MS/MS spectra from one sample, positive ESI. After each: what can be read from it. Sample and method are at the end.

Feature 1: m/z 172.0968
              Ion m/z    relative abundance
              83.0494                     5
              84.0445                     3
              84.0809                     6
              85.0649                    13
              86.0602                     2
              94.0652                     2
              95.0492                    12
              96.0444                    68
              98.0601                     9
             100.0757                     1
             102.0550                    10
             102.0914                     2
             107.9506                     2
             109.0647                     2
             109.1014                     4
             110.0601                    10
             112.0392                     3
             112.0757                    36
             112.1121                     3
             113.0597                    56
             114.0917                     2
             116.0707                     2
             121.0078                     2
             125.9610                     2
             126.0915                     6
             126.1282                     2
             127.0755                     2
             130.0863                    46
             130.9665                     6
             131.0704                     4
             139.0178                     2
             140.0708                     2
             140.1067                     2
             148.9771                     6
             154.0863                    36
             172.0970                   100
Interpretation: The ion is C8H14NO3+. Confidence 0.99. RT = 2.3 min.
Annotated peaks: 83.0494 C5H7O+ (loss of C3H7NO2) | 84.0445 C4H6NO+ (loss of C4H8O2) | 84.0809 C5H10N+ (loss of C3H4O3) | 85.0649 C5H9O+ (loss of C3H5NO2) | 95.0492 C6H7O+ (loss of C2H7NO2) | 96.0444 C5H6NO+ (loss of C3H8O2) | 98.0601 C5H8NO+ (loss of C3H6O2) | 102.0550 C4H8NO2+ (loss of C4H6O) | 110.0601 C6H8NO+ (loss of C2H6O2) | 112.0757 C6H10NO+ (loss of C2H4O2) | 113.0597 C6H9O2+ (loss of C2H5NO) | 126.0915 C7H12NO+ (loss of CH2O2) | 130.0863 C6H12NO2+ (loss of C2H2O) | 131.0704 C6H11O3+ (loss of C2H3N) | 154.0863 C8H12NO2+ (loss of H2O) | 172.0970 C8H14NO3+ (precursor)

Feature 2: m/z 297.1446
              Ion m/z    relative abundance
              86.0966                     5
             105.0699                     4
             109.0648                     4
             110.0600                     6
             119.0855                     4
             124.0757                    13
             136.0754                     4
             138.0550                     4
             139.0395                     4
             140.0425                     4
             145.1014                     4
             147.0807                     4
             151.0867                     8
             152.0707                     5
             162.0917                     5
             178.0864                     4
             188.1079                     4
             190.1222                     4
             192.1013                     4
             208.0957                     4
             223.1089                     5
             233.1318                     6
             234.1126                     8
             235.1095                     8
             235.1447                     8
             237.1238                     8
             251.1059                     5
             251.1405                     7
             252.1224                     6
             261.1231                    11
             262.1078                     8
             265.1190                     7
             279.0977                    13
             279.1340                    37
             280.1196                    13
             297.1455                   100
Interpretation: The ion is C14H21N2O5+. Confidence 0.99. RT = 2.3 min.
Annotated peaks: 86.0966 C5H12N+ | 105.0699 C8H9+ (loss of C6H12N2O5) | 109.0648 C7H9O+ (loss of C7H12N2O4) | 110.0600 C6H8NO+ (loss of C8H13NO4) | 119.0855 C9H11+ (loss of C5H10N2O5) | 124.0757 C7H10NO+ (loss of C7H11NO4) | 136.0754 C8H10NO+ (loss of C6H11NO4) | 138.0550 C7H8NO2+ (loss of C7H13NO3) | 139.0395 C7H7O3+ (loss of C7H14N2O2) | 145.1014 C11H13+ (loss of C3H8N2O5) | 147.0807 C10H11O+ (loss of C4H10N2O4) | 151.0867 C8H11N2O+ (loss of C6H10O4) | 152.0707 C8H10NO2+ (loss of C6H11NO3) | 162.0917 C10H12NO+ (loss of C4H9NO4) | 178.0864 C10H12NO2+ (loss of C4H9NO3) | 188.1079 C12H14NO+ (loss of C2H7NO4) | 190.1222 C12H16NO+ (loss of C2H5NO4) | 192.1013 C11H14NO2+ (loss of C3H7NO3) | 234.1126 C13H16NO3+ (loss of CH5NO2) | 235.1447 C13H19N2O2+ (loss of CH2O3) | 237.1238 C12H17N2O3+ (loss of C2H4O2) | 252.1224 C13H18NO4+ (loss of CH3NO) | 261.1231 C14H17N2O3+ (loss of 2 H2O) | 262.1078 C14H16NO4+ (loss of H2O + NH3) | 265.1190 C13H17N2O4+ (loss of CH4O) | 279.1340 C14H19N2O4+ (loss of H2O) | 297.1455 C14H21N2O5+ (precursor)

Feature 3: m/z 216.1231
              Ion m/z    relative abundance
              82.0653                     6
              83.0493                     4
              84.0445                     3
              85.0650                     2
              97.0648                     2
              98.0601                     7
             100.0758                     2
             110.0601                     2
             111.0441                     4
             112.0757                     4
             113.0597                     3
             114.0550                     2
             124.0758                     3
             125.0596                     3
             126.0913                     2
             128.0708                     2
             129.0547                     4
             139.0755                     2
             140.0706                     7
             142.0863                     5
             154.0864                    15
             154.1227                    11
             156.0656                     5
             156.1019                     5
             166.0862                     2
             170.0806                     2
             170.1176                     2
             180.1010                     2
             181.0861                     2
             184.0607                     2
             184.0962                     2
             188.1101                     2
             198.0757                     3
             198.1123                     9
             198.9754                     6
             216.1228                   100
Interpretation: Likely formula C10H17NO4 ([M+H]+, ion C10H18NO4+). Confidence 0.85. RT = 2.3 min.
Annotated peaks: 82.0653 C5H8N+ (loss of C5H10O4) | 83.0493 C5H7O+ (loss of C5H11NO3) | 84.0445 C4H6NO+ (loss of C6H12O3) | 85.0650 C5H9O+ (loss of C5H9NO3) | 97.0648 C6H9O+ (loss of C4H9NO3) | 98.0601 C5H8NO+ (loss of C5H10O3) | 100.0758 C5H10NO+ (loss of C5H8O3) | 110.0601 C6H8NO+ (loss of C4H10O3) | 111.0441 C6H7O2+ (loss of C4H11NO2) | 112.0757 C6H10NO+ (loss of C4H8O3) | 113.0597 C6H9O2+ (loss of C4H9NO2) | 114.0550 C5H8NO2+ (loss of C5H10O2) | 124.0758 C7H10NO+ (loss of C3H8O3) | 125.0596 C7H9O2+ (loss of C3H9NO2) | 126.0913 C7H12NO+ (loss of C3H6O3) | 128.0708 C6H10NO2+ (loss of C4H8O2) | 129.0547 C6H9O3+ (loss of C4H9NO) | 139.0755 C8H11O2+ (loss of C2H7NO2) | 140.0706 C7H10NO2+ (loss of C3H8O2) | 142.0863 C7H12NO2+ (loss of C3H6O2) | 154.0864 C8H12NO2+ (loss of C2H6O2) | 154.1227 C9H16NO+ (loss of CH2O3) | 156.0656 C7H10NO3+ (loss of C3H8O) | 156.1019 C8H14NO2+ (loss of C2H4O2) | 166.0862 C9H12NO2+ (loss of CH6O2) | 170.0806 C8H12NO3+ (loss of C2H6O) | 170.1176 C9H16NO2+ (loss of CH2O2) | 181.0861 C10H13O3+ (loss of H2O + NH3) | 184.0962 C9H14NO3+ (loss of CH4O) | 198.1123 C10H16NO3+ (loss of H2O) | 216.1228 C10H18NO4+ (precursor)

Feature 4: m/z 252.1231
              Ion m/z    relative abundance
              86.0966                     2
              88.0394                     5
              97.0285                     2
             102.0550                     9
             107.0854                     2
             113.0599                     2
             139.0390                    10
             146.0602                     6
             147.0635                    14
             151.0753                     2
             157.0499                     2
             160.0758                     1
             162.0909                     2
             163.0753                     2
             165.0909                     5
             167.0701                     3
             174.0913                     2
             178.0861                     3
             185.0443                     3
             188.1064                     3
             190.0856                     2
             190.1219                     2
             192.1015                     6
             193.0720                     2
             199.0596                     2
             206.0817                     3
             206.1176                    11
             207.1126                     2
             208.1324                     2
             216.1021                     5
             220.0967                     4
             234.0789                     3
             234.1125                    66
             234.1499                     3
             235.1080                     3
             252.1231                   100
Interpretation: The ion is C13H18NO4+. Confidence 1.00. RT = 2.3 min.
Annotated peaks: 88.0394 C3H6NO2+ (loss of C10H12O2) | 102.0550 C4H8NO2+ (loss of C9H10O2) | 139.0390 C7H7O3+ (loss of C6H11NO) | 146.0602 C9H8NO+ (loss of C4H10O3) | 165.0909 C10H13O2+ (loss of C3H5NO2) | 178.0861 C10H12NO2+ (loss of C3H6O2) | 188.1064 C12H14NO+ (loss of CH2O2 + H2O) | 192.1015 C11H14NO2+ (loss of C2H4O2) | 206.0817 C11H12NO3+ (loss of C2H6O) | 206.1176 C12H16NO2+ (loss of CH2O2) | 216.1021 C13H14NO2+ (loss of 2 H2O) | 220.0967 C12H14NO3+ (loss of CH4O) | 234.1125 C13H16NO3+ (loss of H2O) | 252.1231 C13H18NO4+ (precursor)

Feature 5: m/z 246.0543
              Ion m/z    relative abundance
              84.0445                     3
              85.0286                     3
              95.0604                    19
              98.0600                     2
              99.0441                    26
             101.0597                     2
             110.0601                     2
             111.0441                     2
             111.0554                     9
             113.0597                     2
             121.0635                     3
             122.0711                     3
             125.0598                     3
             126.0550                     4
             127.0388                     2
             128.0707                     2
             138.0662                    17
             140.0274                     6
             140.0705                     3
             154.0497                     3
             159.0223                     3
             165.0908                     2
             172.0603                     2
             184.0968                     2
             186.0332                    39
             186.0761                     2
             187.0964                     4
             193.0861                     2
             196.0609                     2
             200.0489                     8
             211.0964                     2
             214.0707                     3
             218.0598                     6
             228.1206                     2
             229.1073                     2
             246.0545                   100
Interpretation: Best ion formula, uncertain: C8H12N3O4S+. Confidence 0.84. RT = 2.3 min.
Annotated peaks: 84.0445 C4H6NO+ (loss of C4H6N2O3S) | 85.0286 C4H5O2+ (loss of C4H7N3O2S) | 95.0604 C5H7N2+ (loss of C3H5NO4S) | 98.0600 C5H8NO+ (loss of C3H4N2O3S) | 99.0441 C5H7O2+ (loss of C3H5N3O2S) | 101.0597 C5H9O2+ (loss of C3H3N3O2S) | 110.0601 C6H8NO+ (loss of C2H4N2O3S) | 111.0441 C6H7O2+ (loss of C2H5N3O2S) | 111.0554 C5H7N2O+ (loss of C3H5NO3S) | 122.0711 C6H8N3+ (loss of C2H4O4S) | 125.0598 C7H9O2+ (loss of CH3N3O2S) | 126.0550 C6H8NO2+ (loss of C2H4N2O2S) | 127.0388 C6H7O3+ (loss of C2H5N3OS) | 128.0707 C6H10NO2+ (loss of C2H2N2O2S) | 138.0662 C6H8N3O+ (loss of C2H4O3S) | 140.0274 C5H6N3S+ (loss of C3H6O4) | 154.0497 C7H8NO3+ (loss of CH4N2OS) | 159.0223 C5H7N2O2S+ (loss of C3H5NO2) | 172.0603 C7H10NO4+ (loss of CH2N2S) | 186.0332 C6H8N3O2S+ (loss of C2H4O2) | 186.0761 C8H12NO4+ (loss of N2S) | 200.0489 C7H10N3O2S+ (loss of CH2O2) | 218.0598 C7H12N3O3S+ (loss of CO) | 246.0545 C8H12N3O4S+ (precursor)

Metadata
Source given for the study: environmental samples
Instrument: Q Exactive
Study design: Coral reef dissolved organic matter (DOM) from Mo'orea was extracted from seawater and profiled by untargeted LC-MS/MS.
Setting: coral reef, Mo'orea
Method: Q Exactive LC-MS/MS, PPL extract
Material: seawater DOM (PPL extract)
Project: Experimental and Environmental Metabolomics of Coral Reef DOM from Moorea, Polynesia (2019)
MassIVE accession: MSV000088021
